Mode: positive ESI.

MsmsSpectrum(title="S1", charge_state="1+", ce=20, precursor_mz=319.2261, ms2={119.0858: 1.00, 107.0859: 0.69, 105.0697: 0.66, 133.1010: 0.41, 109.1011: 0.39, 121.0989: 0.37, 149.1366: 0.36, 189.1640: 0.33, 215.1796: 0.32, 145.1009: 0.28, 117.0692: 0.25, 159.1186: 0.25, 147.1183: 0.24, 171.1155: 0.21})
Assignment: The ion is C20H31O3+. Confidence 1.00. Observed at 1.2 min.
Assigned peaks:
  m/z 105.0697 C8H9+
  m/z 107.0859 C8H11+
  m/z 109.1011 C8H13+
  m/z 117.0692 C9H9+
  m/z 119.0858 C9H11+
  m/z 133.1010 C10H13+ (loss of C10H18O3)
  m/z 145.1009 C11H13+ (loss of C9H18O3)
  m/z 189.1640 C14H21+ (loss of C6H10O3)
  m/z 215.1796 C16H23+ (loss of C4H8O3)

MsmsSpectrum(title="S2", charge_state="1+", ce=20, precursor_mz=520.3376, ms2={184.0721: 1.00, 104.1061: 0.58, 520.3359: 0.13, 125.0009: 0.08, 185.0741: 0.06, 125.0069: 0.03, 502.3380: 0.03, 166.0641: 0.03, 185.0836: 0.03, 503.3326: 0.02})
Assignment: [M+H]+ of LPC 18:2, C26H50NO7P (rule-based lipid annotation). Observed at 1.7 min.
Assigned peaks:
  m/z 104.1061 C5H14NO+
  m/z 184.0721 C9H12O4+•
  m/z 520.3359 C26H51NO7P+ (precursor)

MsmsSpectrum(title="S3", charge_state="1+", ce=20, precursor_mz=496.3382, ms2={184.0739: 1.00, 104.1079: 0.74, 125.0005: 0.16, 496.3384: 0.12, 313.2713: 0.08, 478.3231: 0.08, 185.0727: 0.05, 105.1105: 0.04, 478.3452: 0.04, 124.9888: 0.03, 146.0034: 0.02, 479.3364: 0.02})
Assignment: Lipid: LPC 16:0 (C24H50NO7P, [M+H]+). Branching and the place of the chain on the backbone are not determined. Observed at 1.9 min.
Assigned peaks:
  m/z 104.1079 C5H14NO+
  m/z 125.0005 C2H6O4P+
  m/z 184.0739 C5H15NO4P+
  m/z 496.3384 C24H51NO7P+ (precursor)

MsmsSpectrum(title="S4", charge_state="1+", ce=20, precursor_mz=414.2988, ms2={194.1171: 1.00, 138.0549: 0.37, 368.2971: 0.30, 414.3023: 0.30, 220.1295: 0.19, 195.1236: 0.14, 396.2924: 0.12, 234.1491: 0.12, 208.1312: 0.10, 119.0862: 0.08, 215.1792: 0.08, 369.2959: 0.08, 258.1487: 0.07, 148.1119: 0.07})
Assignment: The ion is C26H40NO3+. Confidence 0.98. Observed at 2.3 min.
Assigned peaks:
  m/z 119.0862 C9H11+
  m/z 138.0549 C7H8NO2+
  m/z 148.1119 C10H14N+
  m/z 194.1171 C11H16NO2+
  m/z 215.1792 C16H23+ (loss of C10H17NO3)
  m/z 234.1491 C14H20NO2+ (loss of C12H20O)
  m/z 258.1487 C16H20NO2+ (loss of C10H20O)
  m/z 414.3023 C26H40NO3+ (precursor)

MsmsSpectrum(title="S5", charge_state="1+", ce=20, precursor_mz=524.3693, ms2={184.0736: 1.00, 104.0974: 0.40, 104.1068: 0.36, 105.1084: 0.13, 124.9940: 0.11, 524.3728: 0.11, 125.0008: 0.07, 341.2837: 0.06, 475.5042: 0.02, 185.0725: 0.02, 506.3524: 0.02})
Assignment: Fragments are those of a lysophosphatidylcholine. Mass fits LPC 18:0, C26H54NO7P, as [M+H]+. Branching and the place of the chain on the backbone are not determined. Observed at 2.4 min.
Assigned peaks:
  m/z 104.1068 C5H14NO+
  m/z 125.0008 C2H6O4P+
  m/z 184.0736 C5H15NO4P+
  m/z 341.2837 C24H37O+ (loss of C2H18NO6P)
  m/z 524.3728 C26H55NO7P+ (precursor)

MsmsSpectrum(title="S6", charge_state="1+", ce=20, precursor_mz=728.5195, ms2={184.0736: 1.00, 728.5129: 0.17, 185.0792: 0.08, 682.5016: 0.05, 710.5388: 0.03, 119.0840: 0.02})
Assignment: PC 32:3, C40H74NO8P, [M+H]+; phosphatidylcholine by its class-specific fragments. Observed at 3.6 min.
Assigned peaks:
  m/z 184.0736 C5H15NO4P+

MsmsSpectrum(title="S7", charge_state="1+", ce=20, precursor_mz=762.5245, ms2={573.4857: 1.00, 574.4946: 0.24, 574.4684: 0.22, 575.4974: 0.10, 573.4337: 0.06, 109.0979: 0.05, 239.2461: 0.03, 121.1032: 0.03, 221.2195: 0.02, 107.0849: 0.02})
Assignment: The ion is C40H77NO10P+. Confidence 0.98. Observed at 3.6 min.
Assigned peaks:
  m/z 573.4857 C37H65O4+ (loss of C3H12NO6P)
  m/z 574.4684 C32H64NO7+ (loss of C8H13O3P)
  m/z 574.4946 C33H69NO4P+ (loss of C7H8O6)

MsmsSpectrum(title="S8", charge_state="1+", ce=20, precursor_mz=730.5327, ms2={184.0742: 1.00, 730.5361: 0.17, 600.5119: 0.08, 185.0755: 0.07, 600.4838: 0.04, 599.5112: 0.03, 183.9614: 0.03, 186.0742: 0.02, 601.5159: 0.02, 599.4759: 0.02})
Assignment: [M+H]+ of PC 32:2, C40H76NO8P (rule-based lipid annotation). Observed at 3.9 min.
Assigned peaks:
  m/z 184.0742 C5H15NO4P+
  m/z 600.5119 C35H71NO4P+ (loss of C5H6O4)
  m/z 730.5361 C40H77NO8P+ (precursor)

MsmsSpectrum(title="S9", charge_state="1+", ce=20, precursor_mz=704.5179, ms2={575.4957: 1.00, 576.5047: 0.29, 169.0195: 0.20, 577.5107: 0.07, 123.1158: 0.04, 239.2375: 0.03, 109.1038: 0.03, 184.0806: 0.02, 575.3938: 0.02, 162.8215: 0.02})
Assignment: C38H75NO8P+; most likely C38H71O8P as [M+NH4]+. No structure assigned. Confidence 0.96. Observed at 4.0 min.
Ranked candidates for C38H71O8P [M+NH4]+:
  CCCCCC=CCC=CCCCCCCCC(=O)OC(COC(=O)CCCCCCCCCCCCCCC)COP(=O)(O)OC, p=0.30
  CCCCCC=CCC=CCCCCCCCC(=O)OCC(COP(=O)(O)OC)OC(=O)CCCCCCCCCCCCCCC (in silico), p=0.05
  CCCCCCC=CCC=CCCCCCCCC(=O)OC(COC(=O)CCCCCCCCCCCCCC)COP(=O)(O)OC, p=0.03
  none of these, p=0.62

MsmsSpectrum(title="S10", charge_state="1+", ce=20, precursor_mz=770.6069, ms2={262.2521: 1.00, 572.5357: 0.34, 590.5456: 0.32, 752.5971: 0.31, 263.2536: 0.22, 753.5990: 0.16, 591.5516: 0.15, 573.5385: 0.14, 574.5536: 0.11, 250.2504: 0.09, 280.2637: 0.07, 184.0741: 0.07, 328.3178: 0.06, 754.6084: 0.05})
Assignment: [M+H]+ of HexCer 38:2;O3, C44H83NO9. Confidence 0.99. Observed at 4.5 min.
Assigned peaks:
  m/z 262.2521 C18H32N+
  m/z 280.2637 C18H34NO+
  m/z 574.5536 C38H72NO2+ (loss of C6H12O7)
  m/z 590.5456 C42H70O+•

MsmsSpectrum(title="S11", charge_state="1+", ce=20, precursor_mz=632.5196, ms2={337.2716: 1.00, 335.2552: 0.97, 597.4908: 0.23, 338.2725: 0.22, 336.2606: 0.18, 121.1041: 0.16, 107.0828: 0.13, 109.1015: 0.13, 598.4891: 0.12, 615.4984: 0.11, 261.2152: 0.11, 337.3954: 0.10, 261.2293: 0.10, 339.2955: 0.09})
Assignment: Fragments are those of a diacylglycerol. Mass fits DG 18:2_18:3, C39H66O5, as [M+NH4]+. Chain lengths come from the fragments; sn-positions and double-bond positions are open. Observed at 4.6 min.
Assigned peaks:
  m/z 109.1015 C8H13+
  m/z 597.4908 C39H65O4+ (loss of H2O + NH3)
  m/z 615.4984 C39H67O5+ (loss of NH3)

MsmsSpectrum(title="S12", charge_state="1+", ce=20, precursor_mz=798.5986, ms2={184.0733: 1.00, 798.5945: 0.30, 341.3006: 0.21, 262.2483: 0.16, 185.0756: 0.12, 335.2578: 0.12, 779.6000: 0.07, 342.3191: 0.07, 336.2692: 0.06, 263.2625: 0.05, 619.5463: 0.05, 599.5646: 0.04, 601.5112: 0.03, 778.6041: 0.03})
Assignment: Ion formula probably C45H85NO8P+. Class: Glycerophospholipids. Confidence 0.75. Observed at 4.6 min.
Assigned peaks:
  m/z 184.0733 C5H15NO4P+
  m/z 335.2578 C21H35O3+
  m/z 336.2692 C24H34N+
  m/z 619.5463 C43H71O2+ (loss of C2H14NO6P)
  m/z 798.5945 C45H85NO8P+ (precursor)

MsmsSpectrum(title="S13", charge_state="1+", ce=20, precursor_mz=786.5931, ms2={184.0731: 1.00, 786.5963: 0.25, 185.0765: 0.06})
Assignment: The ion is C44H85NO8P+. Class: Glycerophospholipids. Confidence 1.00. Observed at 4.6 min.
Assigned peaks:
  m/z 184.0731 C5H15NO4P+
  m/z 786.5963 C44H85NO8P+ (precursor)

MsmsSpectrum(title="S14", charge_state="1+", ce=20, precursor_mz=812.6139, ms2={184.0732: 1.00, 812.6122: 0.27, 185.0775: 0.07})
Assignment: C46H87NO8P+; most likely C46H86NO8P as [M+H]+. No structure assigned. Class: Glycerophospholipids. Confidence 0.99. Observed at 4.7 min.
Assigned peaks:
  m/z 184.0732 C5H15NO4P+
  m/z 812.6122 C46H87NO8P+ (precursor)

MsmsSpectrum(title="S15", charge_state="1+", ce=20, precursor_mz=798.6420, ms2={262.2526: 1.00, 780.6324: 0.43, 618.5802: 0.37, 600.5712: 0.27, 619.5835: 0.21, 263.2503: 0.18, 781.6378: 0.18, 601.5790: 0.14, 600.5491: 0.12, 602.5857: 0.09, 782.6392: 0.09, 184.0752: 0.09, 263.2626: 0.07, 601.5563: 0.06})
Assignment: The ion is C46H88NO9+. Confidence 0.99. Observed at 5.0 min.
Assigned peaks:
  m/z 184.0752 C12H10NO+
  m/z 262.2526 C18H32N+
  m/z 600.5491 C40H72O3+•
  m/z 600.5712 C40H74NO2+ (loss of C6H14O7)
  m/z 601.5563 C40H73O3+ (loss of C6H15NO6)
  m/z 602.5857 C40H76NO2+ (loss of C6H12O7)
  m/z 618.5802 C40H76NO3+ (loss of C6H12O6)
  m/z 619.5835 C44H75O+ (loss of C2H13NO8)
  m/z 780.6324 C46H86NO8+ (loss of H2O)

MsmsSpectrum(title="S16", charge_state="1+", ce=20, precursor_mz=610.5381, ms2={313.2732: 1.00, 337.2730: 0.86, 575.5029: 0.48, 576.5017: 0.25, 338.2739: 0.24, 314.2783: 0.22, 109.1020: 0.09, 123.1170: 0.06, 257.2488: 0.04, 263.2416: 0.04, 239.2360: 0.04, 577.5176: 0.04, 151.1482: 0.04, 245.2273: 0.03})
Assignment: The ion is C37H72NO5+. Confidence 1.00. Observed at 5.1 min.
Assigned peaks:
  m/z 109.1020 C8H13+
  m/z 123.1170 C9H15+
  m/z 239.2360 C16H31O+
  m/z 257.2488 C16H33O2+
  m/z 313.2732 C19H37O3+
  m/z 337.2730 C21H37O3+
  m/z 575.5029 C37H67O4+ (loss of H2O + NH3)
  m/z 576.5017 C36H66NO4+ (loss of CH6O)

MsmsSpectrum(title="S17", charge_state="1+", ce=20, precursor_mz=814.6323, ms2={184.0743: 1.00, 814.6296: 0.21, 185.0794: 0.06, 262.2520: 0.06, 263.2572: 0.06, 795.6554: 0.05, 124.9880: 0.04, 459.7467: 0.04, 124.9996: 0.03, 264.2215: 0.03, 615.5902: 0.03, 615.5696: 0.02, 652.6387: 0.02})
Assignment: Level 3: PC 38:2 | C46H88NO8P | [M+H]+. Only the total of carbons and double bonds is known. Observed at 5.2 min.
Assigned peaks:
  m/z 184.0743 C5H15NO4P+
  m/z 262.2520 C18H32N+
  m/z 814.6296 C46H89NO8P+ (precursor)

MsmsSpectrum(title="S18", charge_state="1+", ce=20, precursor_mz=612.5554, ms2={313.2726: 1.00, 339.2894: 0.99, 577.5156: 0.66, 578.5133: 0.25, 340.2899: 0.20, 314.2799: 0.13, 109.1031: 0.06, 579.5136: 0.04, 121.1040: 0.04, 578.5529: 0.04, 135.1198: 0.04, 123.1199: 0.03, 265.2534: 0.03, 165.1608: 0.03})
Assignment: The ion is C37H74NO5+. Confidence 1.00. Observed at 5.4 min.
Assigned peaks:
  m/z 313.2726 C19H37O3+
  m/z 339.2894 C21H39O3+
  m/z 578.5133 C36H68NO4+ (loss of CH6O)

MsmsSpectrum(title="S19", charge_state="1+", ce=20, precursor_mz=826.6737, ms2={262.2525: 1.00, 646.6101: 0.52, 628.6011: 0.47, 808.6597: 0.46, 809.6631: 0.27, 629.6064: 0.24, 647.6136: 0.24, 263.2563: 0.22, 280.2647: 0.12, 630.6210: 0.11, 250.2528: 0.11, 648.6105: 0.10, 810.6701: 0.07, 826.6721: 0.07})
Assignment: C48H92NO9+; most likely C48H91NO9 as [M+H]+. No structure assigned. Class: Sphingolipids. Confidence 0.92. Observed at 5.4 min.
Assigned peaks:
  m/z 250.2528 C17H32N+
  m/z 262.2525 C18H32N+
  m/z 280.2647 C18H34NO+
  m/z 628.6011 C42H78NO2+ (loss of C6H14O7)
  m/z 629.6064 C39H81O5+ (loss of C9H11NO4)
  m/z 630.6210 C42H80NO2+ (loss of C6H12O7)
  m/z 646.6101 C42H80NO3+ (loss of C6H12O6)
  m/z 648.6105 C45H78NO+ (loss of C3H14O8)
  m/z 826.6721 C48H92NO9+ (precursor)

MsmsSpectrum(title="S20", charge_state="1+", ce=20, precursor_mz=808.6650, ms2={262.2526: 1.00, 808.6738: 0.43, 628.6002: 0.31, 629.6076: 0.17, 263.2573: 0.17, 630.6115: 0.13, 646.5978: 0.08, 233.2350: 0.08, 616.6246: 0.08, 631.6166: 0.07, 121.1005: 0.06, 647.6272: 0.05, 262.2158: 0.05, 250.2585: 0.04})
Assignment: The ion is C48H90NO8+. Class: Sphingolipids. Confidence 0.99. Co-elutes with S19, which gives this ion as a fragment: possibly formed in the source. Observed at 5.4 min.
Assigned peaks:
  m/z 121.1005 C9H13+
  m/z 262.2158 C17H28NO+
  m/z 262.2526 C18H32N+
  m/z 629.6076 C39H81O5+ (loss of C9H9NO3)
  m/z 630.6115 C46H78+•
  m/z 631.6166 C46H79+ (loss of C2H11NO8)
  m/z 646.5978 C38H80NO6+ (loss of C10H10O2)
  m/z 808.6738 C48H90NO8+ (precursor)

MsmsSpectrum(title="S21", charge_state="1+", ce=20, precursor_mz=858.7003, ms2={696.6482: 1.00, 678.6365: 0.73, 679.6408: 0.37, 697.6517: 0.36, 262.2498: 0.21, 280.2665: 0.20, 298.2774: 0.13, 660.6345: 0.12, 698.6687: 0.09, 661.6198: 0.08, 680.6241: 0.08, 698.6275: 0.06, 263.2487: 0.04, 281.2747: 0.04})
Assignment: C49H96NO10+; most likely C49H95NO10 as [M+H]+. No structure assigned. Confidence 0.96. Observed at 5.5 min.
Assigned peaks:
  m/z 678.6365 C43H84NO4+ (loss of C6H12O6)
  m/z 679.6408 C47H83O2+ (loss of C2H13NO8)
  m/z 696.6482 C43H86NO5+ (loss of C6H10O5)
  m/z 698.6275 C42H84NO6+ (loss of C7H12O4)
  m/z 698.6687 C43H88NO5+ (loss of C6H8O5)

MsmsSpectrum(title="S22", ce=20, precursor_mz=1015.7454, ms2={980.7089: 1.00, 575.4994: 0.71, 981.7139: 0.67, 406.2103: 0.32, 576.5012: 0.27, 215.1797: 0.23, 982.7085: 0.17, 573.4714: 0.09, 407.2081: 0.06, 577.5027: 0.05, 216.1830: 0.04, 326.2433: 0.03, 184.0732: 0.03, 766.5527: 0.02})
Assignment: Unknown. Observed at 5.6 min.

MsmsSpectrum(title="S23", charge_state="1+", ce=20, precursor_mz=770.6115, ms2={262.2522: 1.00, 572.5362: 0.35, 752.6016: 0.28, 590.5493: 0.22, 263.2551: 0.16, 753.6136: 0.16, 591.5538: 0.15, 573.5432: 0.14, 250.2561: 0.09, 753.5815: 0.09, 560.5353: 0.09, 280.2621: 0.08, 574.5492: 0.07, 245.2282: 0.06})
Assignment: [M+H]+ of HexCer 38:2;O3, C44H83NO9. Confidence 0.98. Observed at 5.7 min.
Assigned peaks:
  m/z 262.2522 C18H32N+
  m/z 280.2621 C18H34NO+
  m/z 573.5432 C35H73O5+ (loss of C9H11NO4)
  m/z 590.5493 C38H72NO3+ (loss of C6H12O6)
  m/z 752.6016 C44H82NO8+ (loss of H2O)
  m/z 753.6136 C44H83NO8+•

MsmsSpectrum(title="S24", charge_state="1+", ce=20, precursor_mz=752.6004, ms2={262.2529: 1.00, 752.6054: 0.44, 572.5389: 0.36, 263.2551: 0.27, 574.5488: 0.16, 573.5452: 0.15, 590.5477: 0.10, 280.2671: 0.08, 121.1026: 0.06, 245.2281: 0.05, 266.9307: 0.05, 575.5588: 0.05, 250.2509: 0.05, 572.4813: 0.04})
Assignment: The ion is C44H82NO8+. Confidence 0.95. May be an in-source fragment of S23. Observed at 5.7 min.
Assigned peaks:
  m/z 262.2529 C18H32N+
  m/z 572.5389 C38H70NO2+ (loss of C6H12O6)
  m/z 574.5488 C42H70+•
  m/z 590.5477 C38H72NO3+ (loss of C6H10O5)
  m/z 752.6054 C44H82NO8+ (precursor)

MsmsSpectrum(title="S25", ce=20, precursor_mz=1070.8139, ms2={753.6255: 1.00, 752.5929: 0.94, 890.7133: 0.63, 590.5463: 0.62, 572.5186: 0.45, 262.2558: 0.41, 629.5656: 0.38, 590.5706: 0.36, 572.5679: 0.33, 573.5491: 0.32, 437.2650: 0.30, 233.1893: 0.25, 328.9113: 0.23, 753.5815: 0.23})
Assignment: Unknown. Observed at 5.8 min.

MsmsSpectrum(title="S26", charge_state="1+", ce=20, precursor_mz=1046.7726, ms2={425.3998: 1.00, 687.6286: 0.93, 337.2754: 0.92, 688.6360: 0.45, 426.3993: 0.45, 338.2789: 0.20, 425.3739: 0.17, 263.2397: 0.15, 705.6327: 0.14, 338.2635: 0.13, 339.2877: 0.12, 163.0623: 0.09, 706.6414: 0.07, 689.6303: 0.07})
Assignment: [M+NH4]+ of DGDG 18:2_24:0, C57H104O15 (rule-based lipid annotation). Observed at 5.8 min.
Assigned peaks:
  m/z 337.2754 C21H37O3+
  m/z 339.2877 C21H39O3+
  m/z 425.3998 C27H53O3+
  m/z 687.6286 C45H83O4+
  m/z 688.6360 C45H84O4+•

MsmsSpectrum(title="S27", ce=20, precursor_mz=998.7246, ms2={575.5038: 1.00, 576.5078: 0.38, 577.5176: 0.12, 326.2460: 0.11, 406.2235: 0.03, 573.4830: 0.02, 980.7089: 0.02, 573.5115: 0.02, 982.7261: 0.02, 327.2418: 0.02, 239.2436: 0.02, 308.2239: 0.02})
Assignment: Unassigned. Observed at 5.8 min.

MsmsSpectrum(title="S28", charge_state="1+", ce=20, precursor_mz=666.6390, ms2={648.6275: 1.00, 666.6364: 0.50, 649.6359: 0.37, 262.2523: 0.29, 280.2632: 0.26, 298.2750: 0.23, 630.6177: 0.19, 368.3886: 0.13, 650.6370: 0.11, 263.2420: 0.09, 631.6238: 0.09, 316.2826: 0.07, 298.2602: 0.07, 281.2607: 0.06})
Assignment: The ion is C42H84NO4+. Confidence 1.00. Observed at 5.9 min.
Assigned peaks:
  m/z 262.2523 C18H32N+
  m/z 280.2632 C18H34NO+
  m/z 298.2750 C18H36NO2+
  m/z 368.3886 C24H50NO+
  m/z 630.6177 C42H80NO2+ (loss of 2 H2O)
  m/z 648.6275 C42H82NO3+ (loss of H2O)
  m/z 666.6364 C42H84NO4+ (precursor)

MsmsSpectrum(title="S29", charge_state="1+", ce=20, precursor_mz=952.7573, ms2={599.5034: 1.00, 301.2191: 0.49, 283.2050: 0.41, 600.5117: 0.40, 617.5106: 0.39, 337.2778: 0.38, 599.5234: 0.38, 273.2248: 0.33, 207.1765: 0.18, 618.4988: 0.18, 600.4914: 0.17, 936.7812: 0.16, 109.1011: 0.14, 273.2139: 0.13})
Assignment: The ion is C59H102NO8+. Class: Glycerolipids. Confidence 0.92. Observed at 6.2 min.
Assigned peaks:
  m/z 109.1011 C8H13+
  m/z 283.2050 C20H27O+
  m/z 337.2778 C24H35N+•
  m/z 599.5034 C39H67O4+
  m/z 599.5234 C36H71O6+
  m/z 600.4914 C42H64O2+•
  m/z 617.5106 C39H69O5+
  m/z 618.4988 C42H66O3+•

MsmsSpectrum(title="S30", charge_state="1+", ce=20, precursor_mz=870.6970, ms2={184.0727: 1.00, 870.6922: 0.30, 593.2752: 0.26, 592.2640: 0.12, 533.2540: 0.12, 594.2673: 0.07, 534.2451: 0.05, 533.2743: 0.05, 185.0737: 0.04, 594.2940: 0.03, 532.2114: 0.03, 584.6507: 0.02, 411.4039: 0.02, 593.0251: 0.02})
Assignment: [M+H]+ of PC 42:2, C50H96NO8P. Confidence 0.94. Observed at 6.2 min.
Assigned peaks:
  m/z 184.0727 C5H15NO4P+
  m/z 870.6922 C50H97NO8P+ (precursor)

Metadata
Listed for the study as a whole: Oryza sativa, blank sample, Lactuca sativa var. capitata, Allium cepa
Mass spectrometer: Waters Xevo G2 Q-Tof
Sample metadata: organism: Zingiber mioga; tissue: spike inflorescence
Project: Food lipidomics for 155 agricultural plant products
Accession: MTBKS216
